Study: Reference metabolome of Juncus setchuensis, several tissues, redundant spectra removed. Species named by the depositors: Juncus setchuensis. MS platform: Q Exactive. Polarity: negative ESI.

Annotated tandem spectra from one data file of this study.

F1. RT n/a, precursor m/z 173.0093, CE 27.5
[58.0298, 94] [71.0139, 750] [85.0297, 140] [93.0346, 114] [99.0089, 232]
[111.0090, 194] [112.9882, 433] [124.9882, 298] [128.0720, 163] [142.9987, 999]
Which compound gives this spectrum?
[M-H]- of Dehydroascorbic acid (C6H6O6); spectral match. O=C1OC(C(O)CO)C(=O)C1=O. Belongs to Organoheterocyclic compounds / Lactones.
Fragment ions: 142.9987 = C5H3O5- loss of CH2O; 112.9882 = C4HO4- from *C1OC(=O)C(=O)C1=O; 111.0090 = C5H3O3- loss of CH2O3; 99.0089 = C4H3O3- loss of C2H2O3; 85.0297 = C4H5O2- loss of C2O4; 71.0139 = C3H3O2- loss of C3H2O4

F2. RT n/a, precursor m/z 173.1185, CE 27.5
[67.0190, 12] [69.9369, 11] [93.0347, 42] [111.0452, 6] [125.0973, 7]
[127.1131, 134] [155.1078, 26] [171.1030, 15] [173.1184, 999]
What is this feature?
The ion is C9H17O3-. Confidence 1.00.
Fragment ions: 173.1184 = C9H17O3- precursor; 155.1078 = C9H15O2- loss of H2O; 127.1131 = C8H15O- loss of CH2O2; 125.0973 = C8H13O- loss of CH4O2; 111.0452 = C6H7O2- loss of C3H10O; 93.0347 = C6H5O- loss of C3H12O2; 67.0190 = C4H3O- loss of C5H14O2

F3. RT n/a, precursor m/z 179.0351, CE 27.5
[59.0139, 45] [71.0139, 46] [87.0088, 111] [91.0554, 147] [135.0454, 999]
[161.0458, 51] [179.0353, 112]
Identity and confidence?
The ion is C9H7O4-. Likely class: Cinnamic acids and derivatives. Confidence 1.00.
Fragment ions: 179.0353 = C9H7O4- precursor; 135.0454 = C8H7O2- loss of CO2; 91.0554 = C7H7- loss of C2O4; 87.0088 = C3H3O3- loss of C6H4O; 71.0139 = C3H3O2- loss of C6H4O2; 59.0139 = C2H3O2- loss of C7H4O2

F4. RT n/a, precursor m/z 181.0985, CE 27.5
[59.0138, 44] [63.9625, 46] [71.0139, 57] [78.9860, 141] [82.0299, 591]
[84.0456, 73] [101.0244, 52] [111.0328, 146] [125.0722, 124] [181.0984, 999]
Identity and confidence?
Likely formula C9H14N2O2 ([M-H]-, ion C9H13N2O2-). Likely class: Carboxylic acids and derivatives. Confidence 0.98.
Possible structures for C9H14N2O2 [M-H]- (probability): N-(2-methylprop-2-enyl)-5-oxopyrrolidine-2-carboxamide, C=C(C)CNC(=O)C1CCC(=O)N1 0.07; N-(2-methylcyclopropyl)-5-oxopyrrolidine-2-carboxamide, CC1CC1NC(=O)C1CCC(=O)N1 0.05; none of these 0.88
Fragment ions: 181.0984 = C9H13N2O2- precursor; 125.0722 = C6H9N2O- loss of C3H4O; 111.0328 = C5H5NO2-•; 84.0456 = C4H6NO- loss of C5H7NO; 82.0299 = C4H4NO- loss of C5H9NO; 71.0139 = C3H3O2- loss of C6H10N2; 59.0138 = C2H3O2- loss of C7H10N2

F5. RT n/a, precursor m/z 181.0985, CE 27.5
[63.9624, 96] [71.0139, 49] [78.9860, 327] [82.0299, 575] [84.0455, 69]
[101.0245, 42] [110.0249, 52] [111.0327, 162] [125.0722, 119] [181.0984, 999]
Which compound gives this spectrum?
Likely formula C9H14N2O2 ([M-H]-, ion C9H13N2O2-). Likely class: Carboxylic acids and derivatives. Confidence 0.98.
Possible structures for C9H14N2O2 [M-H]- (probability): N-(2-methylprop-2-enyl)-5-oxopyrrolidine-2-carboxamide, C=C(C)CNC(=O)C1CCC(=O)N1 0.07; N-(2-methylcyclopropyl)-5-oxopyrrolidine-2-carboxamide, CC1CC1NC(=O)C1CCC(=O)N1 0.05; none of these 0.88
Fragment ions: 181.0984 = C9H13N2O2- precursor; 125.0722 = C6H9N2O- loss of C3H4O; 111.0327 = C5H5NO2-•; 110.0249 = C5H4NO2- loss of C4H9N; 84.0455 = C4H6NO- loss of C5H7NO; 82.0299 = C4H4NO- loss of C5H9NO; 71.0139 = C3H3O2- loss of C6H10N2

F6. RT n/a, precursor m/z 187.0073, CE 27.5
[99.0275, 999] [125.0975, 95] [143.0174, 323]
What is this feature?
Likely formula C7H8O4S ([M-H]-, ion C7H7O4S-). Confidence 0.90.
Possible structures for C7H8O4S [M-H]- (probability): 2-thiabicyclo[3.1.0]hexane-4,6-dicarboxylic acid, O=C(O)C1CSC2C(C(=O)O)C12 0.07; 3,4-dihydro-2H-thiopyran-3,5-dicarboxylic acid, O=C(O)C1=CSCC(C(=O)O)C1 0.04; none of these 0.89
Fragment ions: 143.0174 = C6H7O2S- loss of CO2; 99.0275 = C5H7S- loss of C2O4

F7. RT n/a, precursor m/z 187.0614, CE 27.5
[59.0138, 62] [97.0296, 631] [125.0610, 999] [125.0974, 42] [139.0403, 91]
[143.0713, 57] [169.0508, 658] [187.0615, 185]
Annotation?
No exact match. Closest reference: Malic acid, O=C(O)CC(O)C(=O)O ([M-H]- 133.0142), shifted by +54.0470 (+C4H6). Likely C8H12O5, observed as [M-H]-. The link is tentative.
Fragment ions: 187.0615 = C8H11O5- precursor; 169.0508 = C8H9O4- loss of H2O; 143.0713 = C7H11O3- loss of CO2; 125.0610 = C7H9O2- loss of CH2O3; 59.0138 = C2H3O2- loss of C6H8O3

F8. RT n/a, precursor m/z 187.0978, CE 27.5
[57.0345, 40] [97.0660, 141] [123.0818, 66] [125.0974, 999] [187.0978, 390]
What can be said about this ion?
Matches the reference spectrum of Azelaic acid. Formula C9H16O4, ion [M-H]-, structure OC(=O)CCCCCCCC(=O)O.
Fragment ions: 187.0978 = C9H15O4- precursor; 125.0974 = C8H13O- loss of CH2O3; 123.0818 = C8H11O- loss of CH2O2 + H2O; 97.0660 = C6H9O- loss of C3H6O3; 57.0345 = C3H5O- loss of C6H10O3

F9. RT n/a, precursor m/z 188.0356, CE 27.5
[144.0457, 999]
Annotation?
Likely formula C10H7NO3 ([M-H]-, ion C10H6NO3-). Confidence 0.99.
Possible structures for C10H7NO3 [M-H]- (probability): Kynurenic acid, O=C(O)c1cc(=O)c2ccccc2[nH]1 0.36; 4-oxo-1H-quinoline-3-carboxylic acid, O=C(O)c1cnc2ccccc2c1O 0.04; none of these 0.60
Fragment ions: 144.0457 = C9H6NO- loss of CO2

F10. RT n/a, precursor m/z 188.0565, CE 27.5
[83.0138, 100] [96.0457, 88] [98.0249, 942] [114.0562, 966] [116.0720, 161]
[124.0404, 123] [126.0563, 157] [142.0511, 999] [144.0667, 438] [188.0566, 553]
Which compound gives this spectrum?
The ion is C7H10NO5-. Confidence 0.99.
Fragment ions: 188.0566 = C7H10NO5- precursor; 144.0667 = C6H10NO3- loss of CO2; 142.0511 = C6H8NO3- loss of CH2O2; 126.0563 = C6H8NO2- loss of CH2O3; 124.0404 = C6H6NO2- loss of CH2O2 + H2O; 116.0720 = C5H10NO2- loss of C2O3; 114.0562 = C5H8NO2- loss of C2H2O3; 98.0249 = C4H4NO2- loss of C3H6O3; 96.0457 = C5H6NO- loss of C2H4O4; 83.0138 = C4H3O2- loss of C3H7NO3

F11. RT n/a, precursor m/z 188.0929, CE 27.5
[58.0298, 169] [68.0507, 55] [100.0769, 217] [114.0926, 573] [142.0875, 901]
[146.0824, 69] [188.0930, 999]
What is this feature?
The ion is C8H14NO4-. Confidence 1.00.
Fragment ions: 188.0930 = C8H14NO4- precursor; 146.0824 = C6H12NO3- loss of C2H2O; 142.0875 = C7H12NO2- loss of CH2O2; 114.0926 = C6H12NO- loss of C2H2O3; 100.0769 = C5H10NO- loss of C3H4O3; 68.0507 = C4H6N- loss of C4H8O4; 58.0298 = C2H4NO- loss of C6H10O3

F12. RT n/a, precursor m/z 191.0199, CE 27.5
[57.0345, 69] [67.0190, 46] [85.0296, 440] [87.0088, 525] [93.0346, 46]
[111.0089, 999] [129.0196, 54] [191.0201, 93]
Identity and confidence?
Putatively Citric acid (C6H8O7, [M-H]-): O=C(O)CC(O)(CC(=O)O)C(=O)O. Belongs to Organic acids and derivatives / Carboxylic acids and derivatives.
Fragment ions: 191.0201 = C6H7O7- precursor; 129.0196 = C5H5O4- loss of CH2O3; 111.0089 = C5H3O3- loss of CH4O4; 87.0088 = C3H3O3- loss of C3H4O4; 85.0296 = C4H5O2- loss of C2H2O5; 57.0345 = C3H5O- loss of C3H2O6

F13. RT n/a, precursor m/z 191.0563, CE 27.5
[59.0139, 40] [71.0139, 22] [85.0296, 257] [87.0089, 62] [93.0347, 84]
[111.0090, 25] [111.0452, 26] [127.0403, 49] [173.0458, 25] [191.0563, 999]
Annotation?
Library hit: Quinic acid; C7H12O6; [M-H]-; OC1CC(O)(C(=O)O)CC(O)C1O. (Organooxygen compounds).
Fragment ions: 191.0563 = C7H11O6- precursor; 173.0458 = C7H9O5- loss of H2O; 127.0403 = C6H7O3- loss of CH2O2 + H2O; 111.0452 = C6H7O2- loss of CH4O4; 93.0347 = C6H5O- loss of CH6O5; 87.0089 = C3H3O3- loss of C4H8O3; 85.0296 = C4H5O2- loss of C3H6O4; 71.0139 = C3H3O2- loss of C4H8O4; 59.0139 = C2H3O2- acetate or sugar cross-ring ion

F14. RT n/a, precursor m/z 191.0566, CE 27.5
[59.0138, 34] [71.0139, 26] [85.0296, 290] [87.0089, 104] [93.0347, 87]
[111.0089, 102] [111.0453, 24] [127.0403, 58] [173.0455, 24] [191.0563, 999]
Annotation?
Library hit: Quinic acid; C7H12O6; [M-H]-; C1(O)CC(O)(C(=O)O)CC(O)C1O.
Fragment ions: 191.0563 = C7H11O6- precursor; 173.0455 = C7H9O5- loss of H2O; 127.0403 = C6H7O3- loss of CH2O2 + H2O; 111.0453 = C6H7O2- loss of CH4O4; 93.0347 = C6H5O- loss of CH6O5; 87.0089 = C3H3O3- loss of C4H8O3; 85.0296 = C4H5O2- loss of C3H6O4; 71.0139 = C3H3O2- loss of C4H8O4; 59.0138 = C2H3O2- acetate or sugar cross-ring ion

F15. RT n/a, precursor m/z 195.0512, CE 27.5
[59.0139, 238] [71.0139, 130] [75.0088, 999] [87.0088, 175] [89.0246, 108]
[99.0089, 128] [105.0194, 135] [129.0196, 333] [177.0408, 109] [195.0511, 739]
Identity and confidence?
C6H12O7, [M-H]-: Gluconic acid or an isomer (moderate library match). O=C(O)C(O)C(O)C(O)C(O)CO. Belongs to Organooxygen compounds.
Fragment ions: 195.0511 = C6H11O7- precursor; 177.0408 = C6H9O6- loss of H2O; 129.0196 = C5H5O4- loss of CH6O3; 99.0089 = C4H3O3- loss of C2H8O4; 89.0246 = C3H5O3- loss of C3H6O4; 87.0088 = C3H3O3- loss of C3H8O4; 75.0088 = C2H3O3- loss of C4H8O4; 71.0139 = C3H3O2- loss of C3H8O5; 59.0139 = C2H3O2- loss of C4H8O5

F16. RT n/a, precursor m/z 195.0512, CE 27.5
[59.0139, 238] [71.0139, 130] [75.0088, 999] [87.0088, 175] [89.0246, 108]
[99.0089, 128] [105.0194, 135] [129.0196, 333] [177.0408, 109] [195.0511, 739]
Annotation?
C6H12O7, [M-H]-: Gluconic acid or an isomer (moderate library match). O=C(O)C(O)C(O)C(O)C(O)CO. Class: Organic oxygen compounds / Organooxygen compounds.
Fragment ions: 195.0511 = C6H11O7- precursor; 177.0408 = C6H9O6- loss of H2O; 129.0196 = C5H5O4- loss of CH6O3; 99.0089 = C4H3O3- loss of C2H8O4; 89.0246 = C3H5O3- loss of C3H6O4; 87.0088 = C3H3O3- loss of C3H8O4; 75.0088 = C2H3O3- loss of C4H8O4; 71.0139 = C3H3O2- loss of C3H8O5; 59.0139 = C2H3O2- loss of C4H8O5

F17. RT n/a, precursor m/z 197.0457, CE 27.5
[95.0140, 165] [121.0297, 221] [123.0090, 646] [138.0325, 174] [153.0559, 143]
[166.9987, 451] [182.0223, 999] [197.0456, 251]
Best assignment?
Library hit: Syringic acid; C9H10O5; [M-H]-; COc1cc(C(=O)O)cc(OC)c1O.
Fragment ions: 197.0456 = C9H9O5- precursor; 182.0223 = C8H6O5-•; 153.0559 = C8H9O3- loss of CO2; 138.0325 = C7H6O3-•; 121.0297 = C7H5O2- loss of C2H4O3; 95.0140 = C5H3O2- loss of C4H6O3

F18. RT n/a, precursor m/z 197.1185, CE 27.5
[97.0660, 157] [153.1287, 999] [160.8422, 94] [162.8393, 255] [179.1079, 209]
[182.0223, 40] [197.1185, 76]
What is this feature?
The ion is C11H17O3-. Confidence 1.00.
Fragment ions: 197.1185 = C11H17O3- precursor; 179.1079 = C11H15O2- loss of H2O; 153.1287 = C10H17O- loss of CO2; 97.0660 = C6H9O- loss of C5H8O2

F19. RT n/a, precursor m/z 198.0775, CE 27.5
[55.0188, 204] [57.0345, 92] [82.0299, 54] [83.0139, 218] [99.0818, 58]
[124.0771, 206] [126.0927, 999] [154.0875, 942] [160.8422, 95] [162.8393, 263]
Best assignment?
Likely formula C9H13NO4 ([M-H]-, ion C9H12NO4-). Confidence 0.97.
Possible structures for C9H13NO4 [M-H]- (probability): 3-methyl-2-(3-oxo-6H-oxazin-2-yl)butanoic acid, CC(C)C(C(=O)O)N1OCC=CC1=O 0.08; CC(C)C(NC(=O)C=CC=O)C(=O)O (in silico) 0.08; CC(C)C(C(=O)O)N1CCC(=O)C1=O (in silico) 0.03; none of these 0.81
Fragment ions: 154.0875 = C8H12NO2- loss of CO2; 126.0927 = C7H12NO- loss of C2O3; 124.0771 = C7H10NO- loss of C2H2O3; 99.0818 = C6H11O- loss of C3HNO3; 83.0139 = C4H3O2- loss of C5H9NO2; 82.0299 = C4H4NO- loss of C5H8O3; 57.0345 = C3H5O- loss of C6H7NO3; 55.0188 = C3H3O- loss of C6H9NO3

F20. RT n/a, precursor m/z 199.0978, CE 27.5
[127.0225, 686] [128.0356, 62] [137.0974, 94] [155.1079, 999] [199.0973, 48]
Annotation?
Likely formula C10H16O4 ([M-H]-, ion C10H15O4-). Confidence 0.93.
Possible structures for C10H16O4 [M-H]- (probability): 2,7-dimethyloct-4-enedioic acid, CC(CC=CCC(C)C(=O)O)C(=O)O 0.10; 2,6R-Dimethyl-2E-octen-1,8-dioic acid, CC(=CCCC(C)CC(=O)O)C(=O)O 0.07; none of these 0.83
Fragment ions: 199.0973 = C10H15O4- precursor; 155.1079 = C9H15O2- loss of CO2; 137.0974 = C9H13O- loss of CH2O3
